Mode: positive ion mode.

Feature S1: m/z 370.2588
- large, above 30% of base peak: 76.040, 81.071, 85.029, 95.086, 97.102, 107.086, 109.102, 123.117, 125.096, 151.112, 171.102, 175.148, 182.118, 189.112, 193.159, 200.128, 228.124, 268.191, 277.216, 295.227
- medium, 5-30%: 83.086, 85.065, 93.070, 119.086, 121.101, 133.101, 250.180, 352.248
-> Ion C20H36NO5+, likely [M+H]+ of C20H35NO5; structure open. Likely class: Carboxylic acids and derivatives. Estimated probability 0.85. Retention 579 s.
Annotated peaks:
295.227 = C18H31O3+ (loss of C2H5NO2)
277.216 = C18H29O2+ (loss of C2H7NO3)
268.191 = C15H26NO3+
250.180 = C15H24NO2+
228.124 = C11H18NO4+
200.128 = C10H18NO3+
193.159 = C13H21O+
189.112 = C9H17O4+
182.118 = C10H16NO2+
175.148 = C13H19+
171.102 = C9H15O3+
151.112 = C10H15O+
133.101 = C10H13+
125.096 = C8H13O+
123.117 = C9H15+
121.101 = C9H13+
119.086 = C9H11+
109.102 = C8H13+
107.086 = C8H11+
97.102 = C7H13+
95.086 = C7H11+
93.070 = C7H9+
85.065 = C5H9O+
85.029 = C4H5O2+
83.086 = C6H11+
81.071 = C6H9+
76.040 = C2H6NO2+

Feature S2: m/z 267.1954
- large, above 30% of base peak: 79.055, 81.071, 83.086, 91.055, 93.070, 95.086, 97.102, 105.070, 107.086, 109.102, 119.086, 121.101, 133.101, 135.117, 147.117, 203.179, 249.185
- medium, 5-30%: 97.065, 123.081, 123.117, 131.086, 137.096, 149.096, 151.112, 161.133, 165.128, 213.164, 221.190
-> Ion formula C16H27O3+; adduct and structure open. Estimated probability 1.00. Retention 583 s.
Annotated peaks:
249.185 = C16H25O2+ (loss of H2O)
221.190 = C15H25O+ (loss of CH2O2)
213.164 = C16H21+ (loss of 3 H2O)
203.179 = C15H23+ (loss of CH2O2 + H2O)
165.128 = C11H17O+
161.133 = C12H17+
151.112 = C10H15O+
149.096 = C10H13O+
147.117 = C11H15+
137.096 = C9H13O+
135.117 = C10H15+
133.101 = C10H13+
131.086 = C10H11+
123.117 = C9H15+
123.081 = C8H11O+
121.101 = C9H13+
119.086 = C9H11+
109.102 = C8H13+
107.086 = C8H11+
105.070 = C8H9+
97.102 = C7H13+
97.065 = C6H9O+
95.086 = C7H11+
93.070 = C7H9+
91.055 = C7H7+
83.086 = C6H11+
81.071 = C6H9+
79.055 = C6H7+

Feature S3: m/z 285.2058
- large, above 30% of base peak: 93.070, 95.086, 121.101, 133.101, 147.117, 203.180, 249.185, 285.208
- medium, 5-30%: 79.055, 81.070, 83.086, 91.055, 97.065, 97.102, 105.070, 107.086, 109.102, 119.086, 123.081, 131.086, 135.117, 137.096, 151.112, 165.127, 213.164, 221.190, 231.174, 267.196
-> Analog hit: 8-hydroxy-8-(3-octyloxiran-2-yl)octanoic acid | CCCCCCCCC1OC1C(O)CCCCCCC(=O)O | [M+H]+ | delta -30.0470 | -C2H6. Ion C16H29O4+, neutral C16H28O4. Treat the relationship as a lead only. Retention 584 s.
Annotated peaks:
285.208 = C16H29O4+ (precursor)
249.185 = C16H25O2+ (loss of 2 H2O)
231.174 = C16H23O+ (loss of 3 H2O)
221.190 = C15H25O+ (loss of CH2O2 + H2O)
213.164 = C16H21+ (loss of H8O4)
203.180 = C15H23+ (loss of CH6O4)
151.112 = C10H15O+
147.117 = C11H15+
137.096 = C9H13O+
135.117 = C10H15+
131.086 = C10H11+
123.081 = C8H11O+
121.101 = C9H13+
119.086 = C9H11+
109.102 = C8H13+
107.086 = C8H11+
105.070 = C8H9+
97.102 = C7H13+
97.065 = C6H9O+
95.086 = C7H11+
93.070 = C7H9+
91.055 = C7H7+
83.086 = C6H11+
81.070 = C6H9+
79.055 = C6H7+

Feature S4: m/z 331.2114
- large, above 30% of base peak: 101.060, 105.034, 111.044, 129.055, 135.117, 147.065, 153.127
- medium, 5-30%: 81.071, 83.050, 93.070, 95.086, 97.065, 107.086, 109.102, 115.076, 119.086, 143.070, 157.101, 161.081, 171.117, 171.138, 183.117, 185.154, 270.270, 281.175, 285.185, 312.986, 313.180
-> Ion C17H31O6+, likely [M+H]+ of C17H30O6; structure open. Likely class: Fatty Acyls. Estimated probability 0.96. Retention 588 s.
Annotated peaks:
281.175 = C16H25O4+ (loss of CH6O2)
185.154 = C11H21O2+
183.117 = C14H15+
171.138 = C10H19O2+
171.117 = C13H15+
161.081 = C7H13O4+
157.101 = C12H13+
153.127 = C10H17O+
147.065 = C6H11O4+
143.070 = C7H11O3+
135.117 = C10H15+
129.055 = C6H9O3+
119.086 = C9H11+
115.076 = C6H11O2+
111.044 = C6H7O2+
109.102 = C8H13+
107.086 = C8H11+
105.034 = C7H5O+
101.060 = C5H9O2+
97.065 = C6H9O+
95.086 = C7H11+
93.070 = C7H9+
83.050 = C5H7O+
81.071 = C6H9+

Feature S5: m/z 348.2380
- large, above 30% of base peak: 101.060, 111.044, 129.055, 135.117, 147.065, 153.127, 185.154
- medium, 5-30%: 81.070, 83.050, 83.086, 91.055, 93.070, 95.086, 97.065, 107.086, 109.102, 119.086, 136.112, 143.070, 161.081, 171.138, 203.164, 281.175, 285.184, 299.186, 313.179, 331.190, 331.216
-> Ion C17H34NO6+, likely [M+NH4]+ of C17H30O6; structure open. Estimated probability 0.97. Retention 588 s.
Annotated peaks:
299.186 = C16H27O5+ (loss of CH7NO)
281.175 = C16H25O4+ (loss of CH9NO2)
203.164 = C11H23O3+
185.154 = C11H21O2+
171.138 = C10H19O2+
161.081 = C7H13O4+
153.127 = C10H17O+
147.065 = C6H11O4+
143.070 = C7H11O3+
135.117 = C10H15+
129.055 = C6H9O3+
119.086 = C9H11+
111.044 = C6H7O2+
109.102 = C8H13+
107.086 = C8H11+
101.060 = C5H9O2+
97.065 = C6H9O+
95.086 = C7H11+
93.070 = C7H9+
91.055 = C7H7+
83.086 = C6H11+
83.050 = C5H7O+
81.070 = C6H9+

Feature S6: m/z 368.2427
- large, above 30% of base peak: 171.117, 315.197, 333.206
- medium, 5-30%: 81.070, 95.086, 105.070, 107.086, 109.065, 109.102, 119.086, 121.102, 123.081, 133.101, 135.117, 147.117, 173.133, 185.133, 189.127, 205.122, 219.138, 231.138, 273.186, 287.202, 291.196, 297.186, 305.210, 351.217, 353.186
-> Ion C20H34NO5+, likely [M+NH4]+ of C20H30O5; structure open. Estimated probability 0.96. Retention 590 s.
Annotated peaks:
351.217 = C20H31O5+ (loss of NH3)
333.206 = C20H29O4+ (loss of H2O + NH3)
315.197 = C20H27O3+ (loss of 2 H2O + NH3)
297.186 = C20H25O2+ (loss of H9NO3)
291.196 = C18H27O3+ (loss of C2H7NO2)
287.202 = C19H27O2+ (loss of CH7NO3)
273.186 = C18H25O2+ (loss of C2H9NO3)
219.138 = C14H19O2+
205.122 = C13H17O2+
189.127 = C13H17O+
185.133 = C14H17+
173.133 = C13H17+
171.117 = C13H15+
147.117 = C11H15+
135.117 = C10H15+
133.101 = C10H13+
123.081 = C8H11O+
121.102 = C9H13+
119.086 = C9H11+
109.102 = C8H13+
109.065 = C7H9O+
107.086 = C8H11+
105.070 = C8H9+
95.086 = C7H11+
81.070 = C6H9+

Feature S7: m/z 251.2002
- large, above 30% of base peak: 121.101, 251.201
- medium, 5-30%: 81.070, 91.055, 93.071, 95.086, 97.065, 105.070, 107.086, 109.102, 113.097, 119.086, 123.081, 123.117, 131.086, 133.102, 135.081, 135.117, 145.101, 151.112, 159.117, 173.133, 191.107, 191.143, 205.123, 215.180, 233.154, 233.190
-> Ion formula C16H27O2+; adduct and structure open. Estimated probability 1.00. Retention 591 s.
Annotated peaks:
251.201 = C16H27O2+ (precursor)
233.190 = C16H25O+ (loss of H2O)
215.180 = C16H23+ (loss of 2 H2O)
191.143 = C13H19O+ (loss of C3H8O)
173.133 = C13H17+ (loss of C3H10O2)
151.112 = C10H15O+
135.117 = C10H15+
135.081 = C9H11O+
133.102 = C10H13+
131.086 = C10H11+
123.117 = C9H15+
123.081 = C8H11O+
121.101 = C9H13+
119.086 = C9H11+
113.097 = C7H13O+
109.102 = C8H13+
107.086 = C8H11+
105.070 = C8H9+
97.065 = C6H9O+
95.086 = C7H11+
93.071 = C7H9+
91.055 = C7H7+
81.070 = C6H9+

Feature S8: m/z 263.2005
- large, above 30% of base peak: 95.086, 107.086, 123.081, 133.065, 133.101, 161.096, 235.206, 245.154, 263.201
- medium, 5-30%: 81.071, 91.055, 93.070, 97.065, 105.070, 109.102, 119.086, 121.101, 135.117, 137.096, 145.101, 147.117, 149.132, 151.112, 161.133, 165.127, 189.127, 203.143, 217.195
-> Ion formula C17H27O2+; adduct and structure open. Estimated probability 1.00. Retention 591 s.
Annotated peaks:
263.201 = C17H27O2+ (precursor)
235.206 = C16H27O+ (loss of CO)
217.195 = C16H25+ (loss of CH2O2)
203.143 = C14H19O+ (loss of C3H8O)
189.127 = C13H17O+ (loss of C4H10O)
165.127 = C11H17O+ (loss of C6H10O)
161.133 = C12H17+
161.096 = C11H13O+
151.112 = C10H15O+
149.132 = C11H17+
147.117 = C11H15+
137.096 = C9H13O+
135.117 = C10H15+
133.101 = C10H13+
133.065 = C9H9O+
123.081 = C8H11O+
121.101 = C9H13+
119.086 = C9H11+
109.102 = C8H13+
107.086 = C8H11+
105.070 = C8H9+
97.065 = C6H9O+
95.086 = C7H11+
93.070 = C7H9+
91.055 = C7H7+
81.071 = C6H9+

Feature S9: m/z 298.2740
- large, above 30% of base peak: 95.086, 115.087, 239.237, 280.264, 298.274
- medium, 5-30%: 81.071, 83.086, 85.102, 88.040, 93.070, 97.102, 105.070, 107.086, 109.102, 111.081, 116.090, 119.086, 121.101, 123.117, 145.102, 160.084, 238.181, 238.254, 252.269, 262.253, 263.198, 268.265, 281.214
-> Ion formula C18H36NO2+; adduct and structure open. Estimated probability 0.99. Retention 593 s.
Annotated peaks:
298.274 = C18H36NO2+ (precursor)
280.264 = C18H34NO+ (loss of H2O)
268.265 = C17H34NO+ (loss of CH2O)
262.253 = C18H32N+ (loss of 2 H2O)
252.269 = C17H34N+ (loss of CH2O2)
239.237 = C16H31O+ (loss of C2H5NO)
238.254 = C16H32N+ (loss of C2H4O2)
123.117 = C9H15+
121.101 = C9H13+
119.086 = C9H11+
111.081 = C7H11O+
109.102 = C8H13+
107.086 = C8H11+
105.070 = C8H9+
97.102 = C7H13+
95.086 = C7H11+
93.070 = C7H9+
88.040 = C3H6NO2+
85.102 = C6H13+
83.086 = C6H11+
81.071 = C6H9+

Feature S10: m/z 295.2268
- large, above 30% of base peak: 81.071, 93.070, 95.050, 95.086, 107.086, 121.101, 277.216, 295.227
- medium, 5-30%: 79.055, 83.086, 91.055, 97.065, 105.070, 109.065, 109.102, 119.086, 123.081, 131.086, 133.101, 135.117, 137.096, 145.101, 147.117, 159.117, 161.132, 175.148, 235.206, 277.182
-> Ion formula C18H31O3+; adduct and structure open. Estimated probability 1.00. Retention 595 s.
Annotated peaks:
295.227 = C18H31O3+ (precursor)
277.216 = C18H29O2+ (loss of H2O)
235.206 = C16H27O+ (loss of C2H4O2)
175.148 = C13H19+
161.132 = C12H17+
159.117 = C12H15+
147.117 = C11H15+
137.096 = C9H13O+
135.117 = C10H15+
133.101 = C10H13+
131.086 = C10H11+
123.081 = C8H11O+
121.101 = C9H13+
119.086 = C9H11+
109.102 = C8H13+
109.065 = C7H9O+
107.086 = C8H11+
105.070 = C8H9+
97.065 = C6H9O+
95.086 = C7H11+
95.050 = C6H7O+
93.070 = C7H9+
91.055 = C7H7+
83.086 = C6H11+
81.071 = C6H9+
79.055 = C6H7+

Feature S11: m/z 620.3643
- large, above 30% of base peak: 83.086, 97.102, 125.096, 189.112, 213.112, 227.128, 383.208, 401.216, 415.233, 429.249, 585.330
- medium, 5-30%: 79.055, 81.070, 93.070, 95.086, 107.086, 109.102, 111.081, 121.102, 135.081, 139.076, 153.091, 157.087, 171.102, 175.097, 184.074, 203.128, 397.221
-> Ion C30H54NO12+, likely [M+NH4]+ of C30H50O12; structure open. Estimated probability 0.99. Retention 597 s.
Annotated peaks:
585.330 = C30H49O11+ (loss of H2O + NH3)
429.249 = C22H37O8+
415.233 = C21H35O8+
383.208 = C20H31O7+
227.128 = C12H19O4+
213.112 = C11H17O4+
203.128 = C10H19O4+
189.112 = C9H17O4+
184.074 = C9H12O4+•
175.097 = C8H15O4+
171.102 = C9H15O3+
157.087 = C8H13O3+
153.091 = C9H13O2+
139.076 = C8H11O2+
135.081 = C9H11O+
125.096 = C8H13O+
121.102 = C9H13+
111.081 = C7H11O+
109.102 = C8H13+
107.086 = C8H11+
97.102 = C7H13+
95.086 = C7H11+
93.070 = C7H9+
83.086 = C6H11+
81.070 = C6H9+
79.055 = C6H7+

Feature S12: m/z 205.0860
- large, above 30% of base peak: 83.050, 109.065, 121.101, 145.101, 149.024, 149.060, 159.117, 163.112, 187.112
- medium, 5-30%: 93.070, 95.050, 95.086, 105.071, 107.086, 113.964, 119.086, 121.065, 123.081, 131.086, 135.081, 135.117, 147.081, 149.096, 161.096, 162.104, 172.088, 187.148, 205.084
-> Ion formula C12H13O3+; adduct and structure open. Estimated probability 0.96. Retention 598 s.
Annotated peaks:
161.096 = C11H13O+ (loss of CO2)
149.096 = C10H13O+ (loss of C2O2)
149.060 = C9H9O2+ (loss of C3H4O)
149.024 = C8H5O3+ (loss of C4H8)
147.081 = C10H11O+ (loss of C2H2O2)
135.081 = C9H11O+ (loss of C3H2O2)
131.086 = C10H11+ (loss of C2H2O3)
123.081 = C8H11O+ (loss of C4H2O2)
121.101 = C9H13+ (loss of C3O3)
121.065 = C8H9O+ (loss of C4H4O2)
119.086 = C9H11+ (loss of C3H2O3)
109.065 = C7H9O+ (loss of C5H4O2)
107.086 = C8H11+ (loss of C4H2O3)
105.071 = C8H9+
95.050 = C6H7O+
93.070 = C7H9+
83.050 = C5H7O+

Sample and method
Source given for the study: environmental samples
Acquired on: Q Exactive
Preparation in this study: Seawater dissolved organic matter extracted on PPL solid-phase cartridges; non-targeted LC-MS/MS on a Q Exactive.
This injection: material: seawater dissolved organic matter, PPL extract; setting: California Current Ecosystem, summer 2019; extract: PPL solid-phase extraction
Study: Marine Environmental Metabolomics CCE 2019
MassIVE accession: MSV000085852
